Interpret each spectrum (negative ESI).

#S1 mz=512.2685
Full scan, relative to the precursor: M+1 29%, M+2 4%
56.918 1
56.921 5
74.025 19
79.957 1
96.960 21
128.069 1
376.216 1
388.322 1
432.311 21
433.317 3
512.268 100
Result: C26H43NO7S, seen as [M-H]-; assigned to Sulfoglycolithocholic acid, CC(CCC(=O)NCC(=O)O)C1CCC2C3CCC4CC(OS(=O)(=O)O)CCC4(C)C3CCC12C. Likely class: Steroids and steroid derivatives. Estimated probability 0.94. Retention time: 710 s. Collision energy 30.
Chance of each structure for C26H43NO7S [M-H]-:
  Sulfoglycolithocholic acid, CC(CCC(=O)NCC(=O)O)C1CCC2C3CCC4CC(OS(=O)(=O)O)CCC4(C)C3CCC12C, p=0.94
  other, p=0.06
Assigned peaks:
  74.025 = C2H4NO2- glycinate
  96.960 = HO4S- hydrogen sulfate
  376.216 = C18H34NO5S-
  388.322 = C25H42NO2-
  432.311 = C26H42NO4- loss of SO3
  512.268 = precursor

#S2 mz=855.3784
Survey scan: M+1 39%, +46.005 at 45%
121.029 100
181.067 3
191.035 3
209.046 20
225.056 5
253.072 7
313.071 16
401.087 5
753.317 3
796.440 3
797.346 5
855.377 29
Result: Unknown. Retention time: 711 s. Collision energy 30.

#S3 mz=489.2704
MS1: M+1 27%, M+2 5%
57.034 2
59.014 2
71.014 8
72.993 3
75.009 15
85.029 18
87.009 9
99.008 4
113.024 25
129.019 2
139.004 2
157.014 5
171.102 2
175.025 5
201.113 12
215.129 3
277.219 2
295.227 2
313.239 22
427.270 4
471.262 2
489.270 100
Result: Ion C24H41O10-, likely [M-H]- of C24H42O10; structure open. Likely class: Fatty Acyls. Estimated probability 0.99. Retention time: 711 s. Collision energy 30.
Chance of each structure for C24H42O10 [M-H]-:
  9-Hydroxy-10-O-glucuronoside-12Z-octadecenoate, CCCCCC=CCC(OC1OC(C(=O)O)C(O)C(O)C1O)C(O)CCCCCCCC(=O)O, p=0.11
  12-Hydroxy-13-O-glucuronoside-octadec-9Z-enoate, CCCCCC(O)C(CC=CCCCCCCCC(=O)O)OC1OC(C(=O)O)C(O)C(O)C1O, p=0.08
  10-Hydroxy-octadec-12Z-enoate-9-glucuronide, CCCCCC=CCC(O)C(CCCCCCCC(=O)O)OC1OC(C(=O)O)C(O)C(O)C1O, p=0.07
  12-O-Glucuronoside-13-hydroxyoctadec-9Z-enoate, CCCCCC(OC1OC(C(=O)O)C(O)C(O)C1O)C(O)CC=CCCCCCCCC(=O)O, p=0.03
  other, p=0.71
Assigned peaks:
  57.034 = C3H5O-
  59.014 = C2H3O2-
  71.014 = C3H3O2-
  72.993 = C2HO3-
  75.009 = C2H3O3-
  85.029 = C4H5O2-
  87.009 = C3H3O3-
  99.008 = C4H3O3-
  113.024 = C5H5O3-
  129.019 = C5H5O4-
  157.014 = C6H5O5-
  171.102 = C9H15O3-
  175.025 = C6H7O6-
  201.113 = C10H17O4-
  215.129 = C11H19O4-
  295.227 = C18H31O3-
  313.239 = C18H33O4-
  427.270 = C23H39O7- loss of CH2O3
  489.270 = precursor

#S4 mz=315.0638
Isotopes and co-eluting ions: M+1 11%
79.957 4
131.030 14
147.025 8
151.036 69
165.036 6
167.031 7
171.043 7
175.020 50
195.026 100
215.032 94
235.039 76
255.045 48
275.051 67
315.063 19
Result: Unknown. Retention time: 712 s. Collision energy 30.

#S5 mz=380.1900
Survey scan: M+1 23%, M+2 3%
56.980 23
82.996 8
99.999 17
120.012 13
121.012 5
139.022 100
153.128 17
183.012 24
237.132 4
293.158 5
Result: C20H30NO4S- fits the precursor and fragments; [M-H]- of C20H31NO4S. Structure not assigned. Retention time: 712 s. Collision energy 30.
Assigned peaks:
  56.980 = C2HS-
  82.996 = C4H3S-
  120.012 = C3H6NO2S-
  121.012 = C7H5S-
  139.022 = C7H7OS-
  153.128 = C10H17O-
  183.012 = C8H7O3S-
  237.132 = C14H21OS-
  293.158 = C17H25O2S- loss of C3H5NO2

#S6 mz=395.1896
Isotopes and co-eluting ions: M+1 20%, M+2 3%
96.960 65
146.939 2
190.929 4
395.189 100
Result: The ion is C21H31O5S-. Likely class: Steroids and steroid derivatives. Estimated probability 1.00. Retention time: 712 s. Collision energy 30.
Assigned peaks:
  96.960 = HO4S-
  395.189 = precursor

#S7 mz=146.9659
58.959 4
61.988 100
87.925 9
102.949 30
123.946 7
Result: No annotation. Retention time: 715 s. Collision energy 30.

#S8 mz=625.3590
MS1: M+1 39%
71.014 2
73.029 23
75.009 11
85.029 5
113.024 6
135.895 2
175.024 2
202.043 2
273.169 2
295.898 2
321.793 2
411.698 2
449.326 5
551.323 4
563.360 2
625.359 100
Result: The ion is C33H53O11-. Likely class: Steroids and steroid derivatives. Estimated probability 0.96. Retention time: 719 s. Collision energy 30.
Assigned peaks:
  71.014 = C3H3O2-
  73.029 = C3H5O2-
  75.009 = C2H3O3-
  85.029 = C4H5O2-
  113.024 = C5H5O3-
  175.024 = C6H7O6-
  449.326 = C27H45O5-
  551.323 = C30H47O9- loss of C3H6O2
  563.360 = C32H51O8- loss of CH2O3
  625.359 = precursor

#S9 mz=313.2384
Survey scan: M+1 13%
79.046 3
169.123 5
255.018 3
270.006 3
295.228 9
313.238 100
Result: The ion is C18H33O4-. Estimated probability 0.94. Retention time: 720 s. Collision energy 30.
Assigned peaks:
  169.123 = C10H17O2-
  295.228 = C18H31O3- loss of H2O
  313.238 = precursor

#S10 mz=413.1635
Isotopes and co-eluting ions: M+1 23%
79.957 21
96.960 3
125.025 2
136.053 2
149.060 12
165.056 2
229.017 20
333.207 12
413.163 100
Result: Ion C20H29O7S-, likely [M-H]- of C20H30O7S; structure open. Estimated probability 0.94. Retention time: 720 s. Collision energy 30.
Assigned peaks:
  96.960 = HO4S-
  125.025 = C6H5O3-
  136.053 = C8H8O2-•
  149.060 = C9H9O2-
  165.056 = C9H9O3-
  229.017 = C9H9O5S-
  333.207 = C20H29O4- loss of SO3
  413.163 = precursor

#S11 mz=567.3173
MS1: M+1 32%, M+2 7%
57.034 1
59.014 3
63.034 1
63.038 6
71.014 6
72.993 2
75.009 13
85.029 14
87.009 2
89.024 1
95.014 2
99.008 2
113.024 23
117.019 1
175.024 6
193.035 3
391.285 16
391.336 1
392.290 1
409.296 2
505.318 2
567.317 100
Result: The ion is C30H47O10-. Likely class: Steroids and steroid derivatives. Estimated probability 1.00. Retention time: 722 s. Collision energy 30.
Assigned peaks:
  57.034 = C3H5O-
  59.014 = C2H3O2-
  71.014 = C3H3O2-
  72.993 = C2HO3-
  75.009 = C2H3O3-
  85.029 = C4H5O2-
  87.009 = C3H3O3-
  89.024 = C3H5O3-
  95.014 = C5H3O2-
  99.008 = C4H3O3-
  113.024 = C5H5O3-
  117.019 = C4H5O4-
  175.024 = C6H7O6-
  193.035 = C6H9O7-
  391.285 = C24H39O4-
  409.296 = C24H41O5-
  505.318 = C29H45O7- loss of CH2O3
  567.317 = precursor

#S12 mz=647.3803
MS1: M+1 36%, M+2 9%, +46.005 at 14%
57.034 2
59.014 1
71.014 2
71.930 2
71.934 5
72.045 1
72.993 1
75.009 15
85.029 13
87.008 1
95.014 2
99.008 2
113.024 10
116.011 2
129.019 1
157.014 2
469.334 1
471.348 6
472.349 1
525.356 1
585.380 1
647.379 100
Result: Neutral formula C36H56O10 ([M-H]-); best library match Olean-12-en-28-oic acid, 3-(beta-D-glucopyranuronosyloxy)-23-hydroxy-, (3beta,5xi,9xi,18xi)-, SMILES CC1(C)CCC2(C(=O)O)CCC3(C)C(=CCC4C5(C)CCC(OC6OC(C(=O)O)C(O)C(O)C6O)C(C)(CO)C5CCC43C)C2C1. No standard was run, so an isomer is possible. Belongs to Lipids and lipid-like molecules / Prenol lipids. Retention time: 723 s. Collision energy 30.
Assigned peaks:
  57.034 = C3H5O-
  59.014 = C2H3O2-
  71.014 = C3H3O2-
  72.993 = C2HO3-
  75.009 = C2H3O3-
  85.029 = C4H5O2-
  87.008 = C3H3O3-
  95.014 = C5H3O2-
  99.008 = C4H3O3-
  113.024 = C5H5O3-
  129.019 = C5H5O4-
  157.014 = C6H5O5-
  471.348 = C30H47O4-
  647.379 = precursor

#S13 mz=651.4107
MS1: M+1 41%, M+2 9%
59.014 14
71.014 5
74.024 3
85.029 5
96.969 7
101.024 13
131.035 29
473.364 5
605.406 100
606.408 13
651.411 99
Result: The ion is C36H59O10-. Likely class: Prenol lipids. Estimated probability 1.00. Retention time: 726 s. Collision energy 30.
Assigned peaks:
  59.014 = C2H3O2-
  71.014 = C3H3O2-
  85.029 = C4H5O2-
  101.024 = C4H5O3-
  131.035 = C5H7O4-
  473.364 = C30H49O4-
  605.406 = C35H57O8- loss of CH2O2
  651.411 = precursor

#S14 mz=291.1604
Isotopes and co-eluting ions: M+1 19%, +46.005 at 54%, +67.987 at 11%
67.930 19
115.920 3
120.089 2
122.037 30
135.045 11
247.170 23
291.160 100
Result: Ion C17H23O4-, likely [M-H]- of C17H24O4; structure open. Estimated probability 0.95. Retention time: 729 s. Collision energy 30.
Chance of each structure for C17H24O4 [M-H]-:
  Cc1cc(O)cc2c1OC(C)(CCCC(C)C(=O)O)CC2, p=0.49
  CCC(CC1(C)CCc2cc(O)c(C)c(C)c2O1)C(=O)O, p=0.04
  other, p=0.47
Assigned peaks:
  122.037 = C7H6O2-•
  135.045 = C8H7O2-
  247.170 = C16H23O2- loss of CO2
  291.160 = precursor

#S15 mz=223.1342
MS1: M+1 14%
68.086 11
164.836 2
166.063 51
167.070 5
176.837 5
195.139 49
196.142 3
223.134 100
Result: Ion C13H19O3-, likely [M-H]- of C13H20O3; structure open. Estimated probability 0.97. Retention time: 729 s. Collision energy 30.
Assigned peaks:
  166.063 = C9H10O3-•
  195.139 = C12H19O2- loss of CO
  223.134 = precursor

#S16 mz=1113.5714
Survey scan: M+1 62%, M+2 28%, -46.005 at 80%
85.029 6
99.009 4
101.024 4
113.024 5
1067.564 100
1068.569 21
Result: Tentative composition C52H89O25-. Estimated probability 0.78. Retention time: 731 s. Collision energy 30.
Assigned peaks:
  85.029 = C4H5O2-
  99.009 = C4H3O3-
  101.024 = C4H5O3-
  113.024 = C5H5O3-
  1067.564 = C51H87O23- loss of CH2O2

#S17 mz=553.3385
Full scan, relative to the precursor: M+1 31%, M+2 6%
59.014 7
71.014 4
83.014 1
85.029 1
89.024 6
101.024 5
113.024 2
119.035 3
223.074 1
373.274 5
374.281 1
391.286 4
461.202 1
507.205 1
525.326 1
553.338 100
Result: The ion is C30H49O9-. Likely class: Steroids and steroid derivatives. Estimated probability 0.99. Retention time: 732 s. Collision energy 30.
Assigned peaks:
  59.014 = C2H3O2-
  71.014 = C3H3O2-
  83.014 = C4H3O2-
  85.029 = C4H5O2-
  89.024 = C3H5O3-
  101.024 = C4H5O3-
  113.024 = C5H5O3-
  119.035 = C4H7O4-
  373.274 = C24H37O3-
  391.286 = C24H39O4-
  553.338 = precursor

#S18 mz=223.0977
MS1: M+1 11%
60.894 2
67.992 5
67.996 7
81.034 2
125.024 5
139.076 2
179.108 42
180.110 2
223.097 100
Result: Ion C12H15O4-, likely [M-H]- of C12H16O4; structure open. Likely class: Organooxygen compounds. Estimated probability 0.96. Retention time: 739 s. Collision energy 30.
Chance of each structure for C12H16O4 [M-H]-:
  2,4,6-trihydroxyphenylhexan-1-one, CCCCCC(=O)c1c(O)cc(O)cc1O, p=0.20
  3-methyl-1-(2,4,6-trihydroxyphenyl)pentan-1-one, CCC(C)CC(=O)c1c(O)cc(O)cc1O, p=0.06
  other, p=0.74
Assigned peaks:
  81.034 = C5H5O-
  125.024 = C6H5O3- loss of C6H10O
  139.076 = C8H11O2- loss of C4H4O2
  179.108 = C11H15O2- loss of CO2
  223.097 = precursor

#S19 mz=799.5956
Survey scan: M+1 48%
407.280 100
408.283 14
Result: No annotation. Retention time: 739 s. Collision energy 30.

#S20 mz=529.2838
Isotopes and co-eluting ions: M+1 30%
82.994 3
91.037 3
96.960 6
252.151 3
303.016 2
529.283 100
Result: Not annotated. Retention time: 740 s. Collision energy 30.

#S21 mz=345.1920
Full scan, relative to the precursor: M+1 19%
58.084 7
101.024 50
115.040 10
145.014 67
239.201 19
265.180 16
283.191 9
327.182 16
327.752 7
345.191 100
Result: Level 2: 3-Hydroxytetradecane-1,3,4-tricarboxylate | C17H30O7 | [M-H]- | CCCCCCCCCCC(C(=O)O)C(O)(CCC(=O)O)C(=O)O Branching and double-bond position are not determined by this spectrum. Belongs to Organic acids and derivatives / Carboxylic acids and derivatives. Retention time: 742 s. Collision energy 30.
Assigned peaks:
  101.024 = C4H5O3-
  145.014 = C5H5O5-
  239.201 = C15H27O2-
  265.180 = C16H25O3- loss of CH4O4
  283.191 = C16H27O4- loss of CH2O3
  327.182 = C17H27O6- loss of H2O
  345.191 = precursor

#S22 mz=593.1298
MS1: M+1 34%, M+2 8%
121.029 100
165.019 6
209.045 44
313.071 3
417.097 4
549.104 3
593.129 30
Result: Ion C30H25O13-, likely [M-H]- of C30H26O13; structure open. Estimated probability 0.93. Retention time: 743 s. Collision energy 30.
Chance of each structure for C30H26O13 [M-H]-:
  O=C(O)c1ccc(C(=O)OCCOC(=O)c2ccc(C(=O)OCCOC(=O)c3ccc(C(=O)OCCO)cc3)cc2)cc1, p=0.29
  other, p=0.71
Assigned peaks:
  121.029 = C7H5O2-
  165.019 = C8H5O4-
  209.045 = C10H9O5-
  593.129 = precursor

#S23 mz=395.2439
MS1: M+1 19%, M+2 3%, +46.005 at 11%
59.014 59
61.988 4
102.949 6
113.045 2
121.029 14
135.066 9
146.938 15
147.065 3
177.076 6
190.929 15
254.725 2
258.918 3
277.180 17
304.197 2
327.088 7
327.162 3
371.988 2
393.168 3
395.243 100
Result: The ion is C22H35O6-. Estimated probability 1.00. Retention time: 751 s. Collision energy 30.
Chance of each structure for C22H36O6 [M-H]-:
  CC(C)(C)c1cc(CCC(=O)OCC(CO)(CO)CO)cc(C(C)(C)C)c1O, p=0.39
  other, p=0.61
Assigned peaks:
  59.014 = C2H3O2-
  121.029 = C7H5O2-
  135.066 = C5H11O4-
  147.065 = C6H11O4-
  177.076 = C7H13O5-
  277.180 = C17H25O3-
  395.243 = precursor

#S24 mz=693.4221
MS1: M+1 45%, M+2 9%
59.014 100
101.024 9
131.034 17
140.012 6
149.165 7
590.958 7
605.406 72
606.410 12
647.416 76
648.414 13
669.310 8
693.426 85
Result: The ion is C38H61O11-. Estimated probability 0.95. Retention time: 757 s. Collision energy 30.
Assigned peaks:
  59.014 = C2H3O2-
  101.024 = C4H5O3-
  131.034 = C5H7O4-
  605.406 = C35H57O8- loss of C3H4O3
  647.416 = C37H59O9- loss of CH2O2
  693.426 = precursor

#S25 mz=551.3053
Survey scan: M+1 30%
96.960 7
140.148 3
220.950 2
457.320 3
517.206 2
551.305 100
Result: No confident match or formula. Retention time: 757 s. Collision energy 30.

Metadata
MS platform: Thermo Scientific Q Exactive Plus
